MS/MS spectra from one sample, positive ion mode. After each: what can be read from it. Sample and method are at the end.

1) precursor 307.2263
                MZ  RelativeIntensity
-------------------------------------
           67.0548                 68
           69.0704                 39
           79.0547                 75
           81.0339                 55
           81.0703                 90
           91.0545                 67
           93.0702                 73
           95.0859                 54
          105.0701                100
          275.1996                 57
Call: Ion formula C19H31O3+; adduct and structure open. Estimated probability 1.00. Collision energy 27.5.
Fragment ions: 275.1996 C18H27O2+ loss of CH4O | 105.0701 C8H9+ | 95.0859 C7H11+ | 93.0702 C7H9+ | 91.0545 C7H7+ | 81.0703 C6H9+ | 81.0339 C5H5O+ | 79.0547 C6H7+ | 69.0704 C5H9+ | 67.0548 C5H7+

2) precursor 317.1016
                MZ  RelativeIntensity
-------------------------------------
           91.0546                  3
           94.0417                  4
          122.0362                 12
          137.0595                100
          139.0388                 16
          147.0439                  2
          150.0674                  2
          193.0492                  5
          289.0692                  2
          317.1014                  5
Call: Likely formula C17H16O6 ([M+H]+, ion C17H17O6+). Likely class: Homoisoflavonoids. Estimated probability 0.97. Collision energy 27.5.
Chance of each structure for C17H16O6 [M+H]+: COc1ccc(CC2COc3cc(O)cc(O)c3C2=O)cc1O 25% | COc1cc(CC2COc3cc(O)cc(O)c3C2=O)ccc1O 3% | other 72%
Fragment ions: 317.1014 C17H17O6+ precursor | 193.0492 C10H9O4+ | 139.0388 C7H7O3+ | 137.0595 C8H9O2+ | 122.0362 C7H6O2+•

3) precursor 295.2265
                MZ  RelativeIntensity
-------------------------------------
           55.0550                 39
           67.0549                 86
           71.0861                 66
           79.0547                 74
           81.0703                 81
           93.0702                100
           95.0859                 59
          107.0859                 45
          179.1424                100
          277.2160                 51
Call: Likely formula C18H30O3 ([M+H]+, ion C18H31O3+). Estimated probability 0.74. Collision energy 27.5.
Fragment ions: 277.2160 C18H29O2+ loss of H2O | 179.1424 C12H19O+ | 107.0859 C8H11+ | 95.0859 C7H11+ | 93.0702 C7H9+ | 81.0703 C6H9+ | 79.0547 C6H7+ | 71.0861 C5H11+ | 67.0549 C5H7+ | 55.0550 C4H7+

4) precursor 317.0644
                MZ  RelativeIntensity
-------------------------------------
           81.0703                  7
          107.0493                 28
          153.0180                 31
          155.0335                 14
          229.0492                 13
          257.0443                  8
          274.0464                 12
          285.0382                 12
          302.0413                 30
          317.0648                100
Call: Ion formula C16H13O7+; adduct and structure open. Likely class: Flavonoids. Estimated probability 1.00. Collision energy 27.5.
Fragment ions: 317.0648 C16H13O7+ precursor | 302.0413 C15H10O7+• | 274.0464 C14H10O6+• | 257.0443 C14H9O5+ loss of C2H4O2 | 229.0492 C13H9O4+ loss of C3H4O3 | 155.0335 C7H7O4+ | 153.0180 C7H5O4+ | 107.0493 C7H7O+

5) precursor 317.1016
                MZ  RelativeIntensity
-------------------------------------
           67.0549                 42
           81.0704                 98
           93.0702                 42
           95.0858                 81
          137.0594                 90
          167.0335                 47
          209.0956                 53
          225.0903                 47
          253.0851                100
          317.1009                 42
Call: Likely formula C17H16O6 ([M+H]+, ion C17H17O6+). Estimated probability 0.84. Collision energy 27.5.
Fragment ions: 317.1009 C17H17O6+ precursor | 253.0851 C16H13O3+ loss of CH2O2 + H2O | 225.0903 C15H13O2+ loss of C2H4O4 | 209.0956 C15H13O+ | 167.0335 C8H7O4+ | 137.0594 C8H9O2+ | 95.0858 C7H11+ | 93.0702 C7H9+ | 81.0704 C6H9+ | 67.0549 C5H7+

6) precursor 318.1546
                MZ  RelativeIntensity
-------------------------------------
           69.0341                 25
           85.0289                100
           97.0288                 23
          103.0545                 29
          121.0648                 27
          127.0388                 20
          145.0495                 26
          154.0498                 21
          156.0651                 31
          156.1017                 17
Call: Ion formula C14H24NO7+; adduct and structure open. Likely class: Organooxygen compounds. Estimated probability 1.00. Collision energy 27.5.
Fragment ions: 156.1017 C8H14NO2+ | 156.0651 C7H10NO3+ | 154.0498 C7H8NO3+ | 145.0495 C6H9O4+ | 127.0388 C6H7O3+ | 121.0648 C8H9O+ | 103.0545 C8H7+ | 97.0288 C5H5O2+ | 85.0289 C4H5O2+ | 69.0341 C4H5O+

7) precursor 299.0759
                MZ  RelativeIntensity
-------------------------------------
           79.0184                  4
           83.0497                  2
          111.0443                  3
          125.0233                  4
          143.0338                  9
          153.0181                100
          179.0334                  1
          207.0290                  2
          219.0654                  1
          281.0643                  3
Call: Ion formula C13H15O8+; adduct and structure open. Likely class: Benzene and substituted derivatives. Estimated probability 1.00. Collision energy 27.5.
Fragment ions: 153.0181 C7H5O4+ | 143.0338 C6H7O4+ | 79.0184 C5H3O+

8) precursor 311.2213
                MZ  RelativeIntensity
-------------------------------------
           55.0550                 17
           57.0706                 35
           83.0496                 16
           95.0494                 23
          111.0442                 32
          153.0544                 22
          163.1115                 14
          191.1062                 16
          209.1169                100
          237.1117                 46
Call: Ion formula C18H31O4+; adduct and structure open. Estimated probability 0.99. Collision energy 27.5.
Fragment ions: 209.1169 C12H17O3+ | 163.1115 C11H15O+ | 153.0544 C8H9O3+ | 111.0442 C6H7O2+ | 95.0494 C6H7O+ | 83.0496 C5H7O+ | 57.0706 C4H9+ | 55.0550 C4H7+

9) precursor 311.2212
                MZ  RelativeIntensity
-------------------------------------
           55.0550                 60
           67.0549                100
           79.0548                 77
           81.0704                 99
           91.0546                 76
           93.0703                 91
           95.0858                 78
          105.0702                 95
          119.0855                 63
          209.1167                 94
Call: Ion formula C18H31O4+; adduct and structure open. Estimated probability 1.00. Collision energy 27.5.
Fragment ions: 209.1167 C12H17O3+ | 119.0855 C9H11+ | 105.0702 C8H9+ | 95.0858 C7H11+ | 93.0703 C7H9+ | 91.0546 C7H7+ | 81.0704 C6H9+ | 79.0548 C6H7+ | 67.0549 C5H7+ | 55.0550 C4H7+

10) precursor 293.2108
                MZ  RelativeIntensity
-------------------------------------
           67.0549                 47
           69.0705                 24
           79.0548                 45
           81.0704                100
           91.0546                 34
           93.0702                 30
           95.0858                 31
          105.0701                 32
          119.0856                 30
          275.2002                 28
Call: Ion formula C18H29O3+; adduct and structure open. Likely class: Fatty Acyls. Estimated probability 1.00. Collision energy 27.5.
Fragment ions: 275.2002 C18H27O2+ loss of H2O | 119.0856 C9H11+ | 105.0701 C8H9+ | 95.0858 C7H11+ | 93.0702 C7H9+ | 91.0546 C7H7+ | 81.0704 C6H9+ | 79.0548 C6H7+ | 69.0705 C5H9+ | 67.0549 C5H7+

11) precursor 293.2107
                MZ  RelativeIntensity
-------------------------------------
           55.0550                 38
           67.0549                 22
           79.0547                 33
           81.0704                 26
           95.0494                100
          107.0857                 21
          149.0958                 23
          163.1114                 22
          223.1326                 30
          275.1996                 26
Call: Ion formula C18H29O3+; adduct and structure open. Likely class: Fatty Acyls. Estimated probability 1.00. Collision energy 27.5.
Fragment ions: 275.1996 C18H27O2+ loss of H2O | 223.1326 C13H19O3+ loss of C5H10 | 163.1114 C11H15O+ | 149.0958 C10H13O+ | 107.0857 C8H11+ | 95.0494 C6H7O+ | 81.0704 C6H9+ | 79.0547 C6H7+ | 67.0549 C5H7+ | 55.0550 C4H7+

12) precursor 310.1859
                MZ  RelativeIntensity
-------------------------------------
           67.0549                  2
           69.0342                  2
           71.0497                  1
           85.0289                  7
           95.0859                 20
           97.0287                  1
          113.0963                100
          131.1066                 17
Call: Ion formula C13H28NO7+; adduct and structure open. Likely class: Fatty Acyls. Estimated probability 1.00. Collision energy 27.5.
Fragment ions: 131.1066 C7H15O2+ | 113.0963 C7H13O+ | 95.0859 C7H11+ | 85.0289 C4H5O2+

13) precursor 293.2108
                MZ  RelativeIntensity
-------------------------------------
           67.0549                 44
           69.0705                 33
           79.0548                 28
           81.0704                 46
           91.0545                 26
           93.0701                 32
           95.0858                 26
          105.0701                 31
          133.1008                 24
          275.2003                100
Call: Likely formula C18H28O3 ([M+H]+, ion C18H29O3+). Likely class: Fatty Acyls. Estimated probability 0.81. Collision energy 27.5.
Fragment ions: 275.2003 C18H27O2+ loss of H2O | 133.1008 C10H13+ | 105.0701 C8H9+ | 95.0858 C7H11+ | 93.0701 C7H9+ | 91.0545 C7H7+ | 81.0704 C6H9+ | 79.0548 C6H7+ | 69.0705 C5H9+ | 67.0549 C5H7+

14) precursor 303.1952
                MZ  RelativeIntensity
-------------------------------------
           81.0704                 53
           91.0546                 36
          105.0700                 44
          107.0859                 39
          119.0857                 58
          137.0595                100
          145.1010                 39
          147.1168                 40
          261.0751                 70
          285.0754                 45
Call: Ion formula C19H27O3+; adduct and structure open. Estimated probability 1.00. Collision energy 27.5.
Chance of each structure for C19H26O3 [M+H]+: 2-methoxy-17beta-estradiol, COc1cc2c(cc1O)CCC1C2CCC2(C)C(O)CCC12 17% | other 83%
Fragment ions: 147.1168 C11H15+ | 145.1010 C11H13+ | 137.0595 C8H9O2+ | 119.0857 C9H11+ | 107.0859 C8H11+ | 105.0700 C8H9+ | 91.0546 C7H7+ | 81.0704 C6H9+

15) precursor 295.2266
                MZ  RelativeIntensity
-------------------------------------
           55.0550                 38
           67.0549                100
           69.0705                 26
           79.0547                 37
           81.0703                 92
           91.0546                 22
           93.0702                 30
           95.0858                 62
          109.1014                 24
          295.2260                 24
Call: Ion formula C18H31O3+; adduct and structure open. Estimated probability 1.00. Collision energy 27.5.
Fragment ions: 295.2260 C18H31O3+ precursor | 109.1014 C8H13+ | 95.0858 C7H11+ | 93.0702 C7H9+ | 91.0546 C7H7+ | 81.0703 C6H9+ | 79.0547 C6H7+ | 69.0705 C5H9+ | 67.0549 C5H7+ | 55.0550 C4H7+

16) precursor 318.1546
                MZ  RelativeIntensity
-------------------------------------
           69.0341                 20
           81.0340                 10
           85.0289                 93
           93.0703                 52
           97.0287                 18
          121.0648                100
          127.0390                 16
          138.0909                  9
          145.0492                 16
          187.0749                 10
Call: Ion formula C14H24NO7+; adduct and structure open. Likely class: Organooxygen compounds. Estimated probability 1.00. Collision energy 27.5.
Fragment ions: 187.0749 C12H11O2+ | 145.0492 C6H9O4+ | 127.0390 C6H7O3+ | 121.0648 C8H9O+ | 97.0287 C5H5O2+ | 93.0703 C7H9+ | 85.0289 C4H5O2+ | 81.0340 C5H5O+ | 69.0341 C4H5O+

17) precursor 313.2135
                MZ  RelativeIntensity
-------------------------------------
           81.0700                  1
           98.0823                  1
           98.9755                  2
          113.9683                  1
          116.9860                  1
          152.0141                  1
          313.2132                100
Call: Unknown. Collision energy 27.5.

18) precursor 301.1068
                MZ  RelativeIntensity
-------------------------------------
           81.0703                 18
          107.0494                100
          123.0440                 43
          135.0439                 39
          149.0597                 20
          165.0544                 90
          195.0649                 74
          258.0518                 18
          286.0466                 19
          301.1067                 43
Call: Ion formula C17H17O5+; adduct and structure open. Estimated probability 0.99. Collision energy 27.5.
Chance of each structure for C17H16O5 [M+H]+: CC(=O)Oc1ccc2c(c1)OC(c1ccc(O)cc1)C(O)C2 6% | COc1cc2c(cc1C1COc3ccccc3C1O)OCO2 (in silico) 5% | COc1cc2c(cc1C1COc3cc(O)ccc3C1)OCO2 4% | other 85%
Fragment ions: 301.1067 C17H17O5+ precursor | 258.0518 C14H10O5+• | 195.0649 C10H11O4+ | 165.0544 C9H9O3+ | 149.0597 C9H9O2+ | 135.0439 C8H7O2+ | 123.0440 C7H7O2+ | 107.0494 C7H7O+ | 81.0703 C6H9+

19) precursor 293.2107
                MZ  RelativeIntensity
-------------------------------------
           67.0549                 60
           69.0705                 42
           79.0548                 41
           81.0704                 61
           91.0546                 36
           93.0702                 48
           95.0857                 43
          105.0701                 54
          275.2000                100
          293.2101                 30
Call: Ion formula C18H29O3+; adduct and structure open. Likely class: Fatty Acyls. Estimated probability 1.00. Collision energy 27.5.
Fragment ions: 293.2101 C18H29O3+ precursor | 275.2000 C18H27O2+ loss of H2O | 105.0701 C8H9+ | 95.0857 C7H11+ | 93.0702 C7H9+ | 91.0546 C7H7+ | 81.0704 C6H9+ | 79.0548 C6H7+ | 69.0705 C5H9+ | 67.0549 C5H7+

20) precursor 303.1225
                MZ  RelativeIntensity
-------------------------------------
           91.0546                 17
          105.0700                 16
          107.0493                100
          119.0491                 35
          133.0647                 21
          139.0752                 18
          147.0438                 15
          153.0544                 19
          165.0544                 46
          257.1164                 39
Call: Ion formula C17H19O5+; adduct and structure open. Estimated probability 0.99. Collision energy 27.5.
Fragment ions: 257.1164 C16H17O3+ loss of CH2O2 | 165.0544 C9H9O3+ | 153.0544 C8H9O3+ | 147.0438 C9H7O2+ | 139.0752 C8H11O2+ | 133.0647 C9H9O+ | 119.0491 C8H7O+ | 107.0493 C7H7O+ | 105.0700 C8H9+ | 91.0546 C7H7+

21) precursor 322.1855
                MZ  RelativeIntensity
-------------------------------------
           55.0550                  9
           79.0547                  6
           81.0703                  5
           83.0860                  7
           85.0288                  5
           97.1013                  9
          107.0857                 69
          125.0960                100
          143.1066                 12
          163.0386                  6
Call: Likely formula C14H24O7 ([M+NH4]+, ion C14H28NO7+). Estimated probability 0.97. Collision energy 27.5.
Fragment ions: 163.0386 C9H7O3+ | 143.1066 C8H15O2+ | 125.0960 C8H13O+ | 107.0857 C8H11+ | 97.1013 C7H13+ | 85.0288 C4H5O2+ | 83.0860 C6H11+ | 81.0703 C6H9+ | 79.0547 C6H7+ | 55.0550 C4H7+

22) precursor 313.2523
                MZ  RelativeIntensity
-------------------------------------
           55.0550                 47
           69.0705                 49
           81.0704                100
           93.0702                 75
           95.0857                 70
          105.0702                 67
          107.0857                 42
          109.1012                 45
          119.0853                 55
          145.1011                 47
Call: No annotation. Collision energy 27.5.

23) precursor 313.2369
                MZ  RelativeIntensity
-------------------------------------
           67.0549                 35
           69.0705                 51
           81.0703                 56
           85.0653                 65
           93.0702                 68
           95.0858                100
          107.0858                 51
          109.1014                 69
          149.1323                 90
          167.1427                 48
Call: Likely formula C18H32O4 ([M+H]+, ion C18H33O4+). Estimated probability 0.72. Collision energy 27.5.
Fragment ions: 167.1427 C11H19O+ | 149.1323 C11H17+ | 109.1014 C8H13+ | 107.0858 C8H11+ | 95.0858 C7H11+ | 93.0702 C7H9+ | 85.0653 C5H9O+ | 81.0703 C6H9+ | 69.0705 C5H9+ | 67.0549 C5H7+

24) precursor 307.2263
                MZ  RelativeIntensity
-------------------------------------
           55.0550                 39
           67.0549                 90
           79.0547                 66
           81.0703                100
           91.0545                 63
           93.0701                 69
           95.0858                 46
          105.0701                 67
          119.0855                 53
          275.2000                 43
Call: Ion formula C19H31O3+; adduct and structure open. Estimated probability 1.00. Collision energy 27.5.
Chance of each structure for C19H30O3 [M+H]+: CCC=CCC1C(=O)C=CC1CCCCCCCC(=O)OC 10% | other 90%
Fragment ions: 275.2000 C18H27O2+ loss of CH4O | 119.0855 C9H11+ | 105.0701 C8H9+ | 95.0858 C7H11+ | 93.0701 C7H9+ | 91.0545 C7H7+ | 81.0703 C6H9+ | 79.0547 C6H7+ | 67.0549 C5H7+ | 55.0550 C4H7+

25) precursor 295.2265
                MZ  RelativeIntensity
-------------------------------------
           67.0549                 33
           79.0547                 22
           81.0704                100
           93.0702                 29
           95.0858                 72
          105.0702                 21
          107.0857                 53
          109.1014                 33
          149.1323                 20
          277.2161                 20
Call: Ion formula C18H31O3+; adduct and structure open. Estimated probability 1.00. Collision energy 27.5.
Fragment ions: 277.2161 C18H29O2+ loss of H2O | 149.1323 C11H17+ | 109.1014 C8H13+ | 107.0857 C8H11+ | 105.0702 C8H9+ | 95.0858 C7H11+ | 93.0702 C7H9+ | 81.0704 C6H9+ | 79.0547 C6H7+ | 67.0549 C5H7+

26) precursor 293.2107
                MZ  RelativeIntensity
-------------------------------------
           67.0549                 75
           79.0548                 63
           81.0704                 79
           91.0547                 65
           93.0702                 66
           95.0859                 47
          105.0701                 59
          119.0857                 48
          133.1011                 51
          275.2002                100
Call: Likely formula C18H28O3 ([M+H]+, ion C18H29O3+). Likely class: Fatty Acyls. Estimated probability 0.81. Collision energy 27.5.
Fragment ions: 275.2002 C18H27O2+ loss of H2O | 133.1011 C10H13+ | 119.0857 C9H11+ | 105.0701 C8H9+ | 95.0859 C7H11+ | 93.0702 C7H9+ | 91.0547 C7H7+ | 81.0704 C6H9+ | 79.0548 C6H7+ | 67.0549 C5H7+

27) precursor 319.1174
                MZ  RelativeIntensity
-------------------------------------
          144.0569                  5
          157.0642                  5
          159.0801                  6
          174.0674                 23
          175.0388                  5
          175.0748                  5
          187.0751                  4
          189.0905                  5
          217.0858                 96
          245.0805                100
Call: Likely formula C17H18O6 ([M+H]+, ion C17H19O6+). Estimated probability 0.88. Collision energy 27.5.
Fragment ions: 245.0805 C14H13O4+ loss of C3H6O2 | 217.0858 C13H13O3+ | 189.0905 C12H13O2+ | 187.0751 C12H11O2+ | 175.0748 C11H11O2+ | 175.0388 C10H7O3+ | 174.0674 C11H10O2+• | 159.0801 C11H11O+ | 157.0642 C11H9O+

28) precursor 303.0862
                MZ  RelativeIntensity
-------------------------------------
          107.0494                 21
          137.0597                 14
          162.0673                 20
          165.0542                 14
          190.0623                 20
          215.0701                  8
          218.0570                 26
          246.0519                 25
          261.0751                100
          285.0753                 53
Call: Likely formula C16H14O6 ([M+H]+, ion C16H15O6+). Estimated probability 0.84. Collision energy 27.5.
Fragment ions: 285.0753 C16H13O5+ loss of H2O | 261.0751 C14H13O5+ loss of C2H2O | 246.0519 C13H10O5+• | 218.0570 C12H10O4+• | 215.0701 C13H11O3+ loss of C3H4O3 | 190.0623 C11H10O3+• | 165.0542 C9H9O3+ | 162.0673 C10H10O2+• | 137.0597 C8H9O2+ | 107.0494 C7H7O+

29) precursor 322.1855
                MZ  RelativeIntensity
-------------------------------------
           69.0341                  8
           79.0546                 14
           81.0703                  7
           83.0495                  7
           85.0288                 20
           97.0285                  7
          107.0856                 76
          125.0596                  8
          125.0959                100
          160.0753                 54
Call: Ion formula C14H28NO7+; adduct and structure open. Estimated probability 1.00. Collision energy 27.5.
Fragment ions: 160.0753 C10H10NO+ | 125.0959 C8H13O+ | 125.0596 C7H9O2+ | 107.0856 C8H11+ | 97.0285 C5H5O2+ | 85.0288 C4H5O2+ | 83.0495 C5H7O+ | 81.0703 C6H9+ | 79.0546 C6H7+ | 69.0341 C4H5O+

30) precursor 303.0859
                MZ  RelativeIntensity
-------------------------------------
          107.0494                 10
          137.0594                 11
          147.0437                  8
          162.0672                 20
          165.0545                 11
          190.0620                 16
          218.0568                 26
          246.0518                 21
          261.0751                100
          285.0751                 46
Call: Likely formula C16H14O6 ([M+H]+, ion C16H15O6+). Estimated probability 0.84. Collision energy 27.5.
Fragment ions: 285.0751 C16H13O5+ loss of H2O | 261.0751 C14H13O5+ loss of C2H2O | 246.0518 C13H10O5+• | 218.0568 C12H10O4+• | 190.0620 C11H10O3+• | 165.0545 C9H9O3+ | 162.0672 C10H10O2+• | 147.0437 C9H7O2+ | 137.0594 C8H9O2+ | 107.0494 C7H7O+

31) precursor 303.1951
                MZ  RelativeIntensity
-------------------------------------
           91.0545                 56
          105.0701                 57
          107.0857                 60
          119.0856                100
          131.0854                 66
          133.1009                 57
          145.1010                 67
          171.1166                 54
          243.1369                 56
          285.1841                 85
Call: Ion formula C19H27O3+; adduct and structure open. Estimated probability 1.00. Collision energy 27.5.
Fragment ions: 285.1841 C19H25O2+ loss of H2O | 171.1166 C13H15+ | 145.1010 C11H13+ | 133.1009 C10H13+ | 131.0854 C10H11+ | 119.0856 C9H11+ | 107.0857 C8H11+ | 105.0701 C8H9+ | 91.0545 C7H7+

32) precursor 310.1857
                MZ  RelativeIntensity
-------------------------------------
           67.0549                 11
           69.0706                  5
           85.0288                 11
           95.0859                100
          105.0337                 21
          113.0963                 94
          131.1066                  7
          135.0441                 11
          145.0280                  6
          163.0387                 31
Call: Likely formula C13H24O7 ([M+NH4]+, ion C13H28NO7+). Estimated probability 0.94. Collision energy 27.5.
Fragment ions: 163.0387 C9H7O3+ | 145.0280 C9H5O2+ | 135.0441 C8H7O2+ | 131.1066 C7H15O2+ | 113.0963 C7H13O+ | 105.0337 C7H5O+ | 95.0859 C7H11+ | 85.0288 C4H5O2+ | 69.0706 C5H9+ | 67.0549 C5H7+

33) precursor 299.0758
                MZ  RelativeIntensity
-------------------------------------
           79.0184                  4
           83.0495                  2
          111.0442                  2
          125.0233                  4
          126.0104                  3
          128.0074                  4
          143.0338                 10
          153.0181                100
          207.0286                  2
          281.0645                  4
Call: Ion formula C13H15O8+; adduct and structure open. Likely class: Benzene and substituted derivatives. Estimated probability 1.00. Collision energy 27.5.
Chance of each structure: O=C(OC1COC2C(O)COC12)c1cc(O)c(O)c(O)c1 as [M+H]+ 8% | CC1OC(O)C(OC(=O)c2cc(O)c(O)c(O)c2)C(O)C1O as [M+H-H2O]+ (in silico) 6% | CC(O)C(O)C(O)C(C=O)OC(=O)c1cc(O)c(O)c(O)c1 as [M+H-H2O]+ (in silico) 6% | CC1OC(O)C(O)C(OC(=O)c2cc(O)c(O)c(O)c2)C1O as [M+H-H2O]+ 5% | other 75%
Fragment ions: 153.0181 C7H5O4+ | 143.0338 C6H7O4+

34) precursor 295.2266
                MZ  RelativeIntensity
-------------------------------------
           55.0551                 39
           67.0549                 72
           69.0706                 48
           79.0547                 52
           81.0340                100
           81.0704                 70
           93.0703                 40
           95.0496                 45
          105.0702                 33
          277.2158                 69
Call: Ion formula C18H31O3+; adduct and structure open. Estimated probability 1.00. Collision energy 27.5.
Fragment ions: 277.2158 C18H29O2+ loss of H2O | 105.0702 C8H9+ | 95.0496 C6H7O+ | 93.0703 C7H9+ | 81.0704 C6H9+ | 81.0340 C5H5O+ | 79.0547 C6H7+ | 69.0706 C5H9+ | 67.0549 C5H7+ | 55.0551 C4H7+

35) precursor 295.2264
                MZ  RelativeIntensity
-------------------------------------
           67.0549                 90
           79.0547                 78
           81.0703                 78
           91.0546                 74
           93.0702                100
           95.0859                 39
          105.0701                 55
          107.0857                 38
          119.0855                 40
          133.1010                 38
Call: Ion formula C18H31O3+; adduct and structure open. Estimated probability 1.00. Collision energy 27.5.
Fragment ions: 133.1010 C10H13+ | 119.0855 C9H11+ | 107.0857 C8H11+ | 105.0701 C8H9+ | 95.0859 C7H11+ | 93.0702 C7H9+ | 91.0546 C7H7+ | 81.0703 C6H9+ | 79.0547 C6H7+ | 67.0549 C5H7+

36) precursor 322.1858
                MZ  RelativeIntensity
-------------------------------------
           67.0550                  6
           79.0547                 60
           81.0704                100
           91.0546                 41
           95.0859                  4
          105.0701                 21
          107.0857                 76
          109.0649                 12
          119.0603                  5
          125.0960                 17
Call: Likely formula C14H24O7 ([M+NH4]+, ion C14H28NO7+). Estimated probability 0.99. Collision energy 27.5.
Fragment ions: 125.0960 C8H13O+ | 109.0649 C7H9O+ | 107.0857 C8H11+ | 105.0701 C8H9+ | 95.0859 C7H11+ | 91.0546 C7H7+ | 81.0704 C6H9+ | 79.0547 C6H7+ | 67.0550 C5H7+

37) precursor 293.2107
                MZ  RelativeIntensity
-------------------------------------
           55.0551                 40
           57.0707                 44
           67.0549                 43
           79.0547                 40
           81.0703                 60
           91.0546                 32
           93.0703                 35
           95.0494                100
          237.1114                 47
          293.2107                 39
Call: Ion formula C18H29O3+; adduct and structure open. Estimated probability 1.00. Collision energy 27.5.
Fragment ions: 293.2107 C18H29O3+ precursor | 95.0494 C6H7O+ | 93.0703 C7H9+ | 91.0546 C7H7+ | 81.0703 C6H9+ | 79.0547 C6H7+ | 67.0549 C5H7+ | 57.0707 C4H9+ | 55.0551 C4H7+

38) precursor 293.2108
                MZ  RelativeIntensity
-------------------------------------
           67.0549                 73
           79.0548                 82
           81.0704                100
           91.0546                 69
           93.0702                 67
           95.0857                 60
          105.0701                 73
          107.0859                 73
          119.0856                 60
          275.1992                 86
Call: Ion formula C18H29O3+; adduct and structure open. Likely class: Fatty Acyls. Estimated probability 1.00. Collision energy 27.5.
Fragment ions: 119.0856 C9H11+ | 107.0859 C8H11+ | 105.0701 C8H9+ | 95.0857 C7H11+ | 93.0702 C7H9+ | 91.0546 C7H7+ | 81.0704 C6H9+ | 79.0548 C6H7+ | 67.0549 C5H7+

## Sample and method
Source given for the study: Cercis glabra
Acquired on: Q Exactive
Study: Reference metabolome of Cercis glabra, several tissues, redundant spectra removed
